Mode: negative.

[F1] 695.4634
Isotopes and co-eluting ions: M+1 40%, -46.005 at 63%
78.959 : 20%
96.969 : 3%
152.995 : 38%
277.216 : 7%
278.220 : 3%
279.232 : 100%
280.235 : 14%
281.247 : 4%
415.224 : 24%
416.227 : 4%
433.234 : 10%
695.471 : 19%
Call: Fragments are those of a phosphatidic acid. Mass fits PA 18:2_18:2, C39H69O8P, as [M-H]-. Eluted at 5.8 min. Collision energy 30.
Assigned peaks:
  695.471 = C39H68O8P- precursor
  433.234 = C21H38O7P-
  415.224 = C21H36O6P-
  281.247 = C18H33O2-
  279.232 = C18H31O2-
  277.216 = C18H29O2-
  152.995 = C3H6O5P-
  78.959 = O3P-

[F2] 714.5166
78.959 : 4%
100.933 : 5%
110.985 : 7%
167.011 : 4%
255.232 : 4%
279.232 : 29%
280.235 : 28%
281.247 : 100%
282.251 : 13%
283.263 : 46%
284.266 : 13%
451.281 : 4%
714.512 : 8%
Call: Not annotated. Eluted at 5.9 min. Collision energy 30.

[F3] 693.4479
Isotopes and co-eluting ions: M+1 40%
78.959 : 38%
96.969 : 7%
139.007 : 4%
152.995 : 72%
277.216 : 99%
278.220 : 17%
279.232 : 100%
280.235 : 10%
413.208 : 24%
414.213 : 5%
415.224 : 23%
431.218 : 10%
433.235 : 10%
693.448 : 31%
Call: PA 18:2_18:3, C39H67O8P, [M-H]-; phosphatidic acid by its class-specific fragments. Chain lengths come from the fragments; sn-positions and double-bond positions are open. Eluted at 5.9 min. Collision energy 30.
Assigned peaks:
  693.448 = C39H66O8P- precursor
  433.235 = C21H38O7P-
  431.218 = C21H36O7P-
  415.224 = C21H36O6P-
  413.208 = C21H34O6P-
  279.232 = C18H31O2-
  277.216 = C18H29O2-
  152.995 = C3H6O5P-
  96.969 = H2O4P-
  78.959 = O3P-

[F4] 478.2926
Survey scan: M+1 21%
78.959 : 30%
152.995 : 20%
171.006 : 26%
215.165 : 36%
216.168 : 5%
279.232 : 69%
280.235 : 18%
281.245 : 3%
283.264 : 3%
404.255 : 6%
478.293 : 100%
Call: Ion C23H45NO7P-, likely [M-H]- of C23H46NO7P; structure open. Eluted at 5.9 min. Collision energy 30.
Assigned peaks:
  478.293 = C23H45NO7P- precursor
  404.255 = C20H39NO5P- (loss of C3H6O2)
  283.264 = C18H35O2- (loss of C5H10NO5P)
  279.232 = C18H31O2- (loss of C5H14NO5P)
  215.165 = C12H23O3-
  171.006 = C3H8O6P-
  152.995 = C3H6O5P-
  78.959 = O3P-
Ranked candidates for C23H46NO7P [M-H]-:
  GP-NAE 18:1, CCCCCCCCC=CCCCCCCCC(=O)NCCOP(=O)(O)OCC(O)CO (0.42)
  CCCCCCCCC=CCCCCCCCC(=O)C(CN)OP(=O)(O)OCC(O)CO (0.07)
  not listed (0.51)

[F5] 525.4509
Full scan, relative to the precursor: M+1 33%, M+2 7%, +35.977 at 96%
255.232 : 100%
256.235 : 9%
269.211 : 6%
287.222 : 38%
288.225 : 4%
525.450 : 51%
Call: Ion C32H61O5-, likely [M-H]- of C32H62O5; structure open. Eluted at 5.8 min. Collision energy 30.
Assigned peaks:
  525.450 = C32H61O5- precursor
  287.222 = C16H31O4-
  269.211 = C16H29O3-
  255.232 = C16H31O2-

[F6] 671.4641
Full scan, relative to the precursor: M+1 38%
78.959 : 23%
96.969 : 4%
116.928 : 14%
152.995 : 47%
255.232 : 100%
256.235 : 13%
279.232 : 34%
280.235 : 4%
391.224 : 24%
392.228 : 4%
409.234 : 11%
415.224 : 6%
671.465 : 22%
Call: Fragments are those of a phosphatidic acid. Mass fits PA 16:0_18:2, C37H69O8P, as [M-H]-. Eluted at 5.8 min. Collision energy 30.
Assigned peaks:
  671.465 = C37H68O8P- precursor
  415.224 = C21H36O6P-
  409.234 = C19H38O7P-
  391.224 = C19H36O6P-
  279.232 = C18H31O2-
  255.232 = C16H31O2-
  152.995 = C3H6O5P-
  78.959 = O3P-

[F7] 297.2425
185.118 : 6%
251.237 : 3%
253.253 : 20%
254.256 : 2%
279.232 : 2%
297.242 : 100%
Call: Ion formula C18H33O3-; adduct and structure open. Likely class: Fatty Acyls. Eluted at 5.8 min. Collision energy 30.
Assigned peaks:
  297.242 = C18H33O3- precursor
  279.232 = C18H31O2- (loss of H2O)
  253.253 = C17H33O- (loss of CO2)
  251.237 = C17H31O- (loss of CH2O2)
  185.118 = C10H17O3- (loss of C8H16)

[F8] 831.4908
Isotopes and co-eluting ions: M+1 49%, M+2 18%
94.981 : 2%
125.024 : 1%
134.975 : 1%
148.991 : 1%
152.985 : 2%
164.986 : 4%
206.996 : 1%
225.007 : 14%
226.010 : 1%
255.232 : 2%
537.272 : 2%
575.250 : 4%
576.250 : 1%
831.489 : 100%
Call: Not annotated. Eluted at 5.8 min. Collision energy 30.

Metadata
Source: Medicago sativa (alfalfa silage)
MS platform: Thermo Orbitrap Exploris 120
Sample metadata: material: alfalfa silage; method: negative mode; treatment: Lactiplantibacillus plantarum BX62 inoculation; sample source: BX62 Silage; chromatography: Reversed phase; Phenomenex Kinetex HILIC (50 x 2.1 mm, 2.6 μm)
Title: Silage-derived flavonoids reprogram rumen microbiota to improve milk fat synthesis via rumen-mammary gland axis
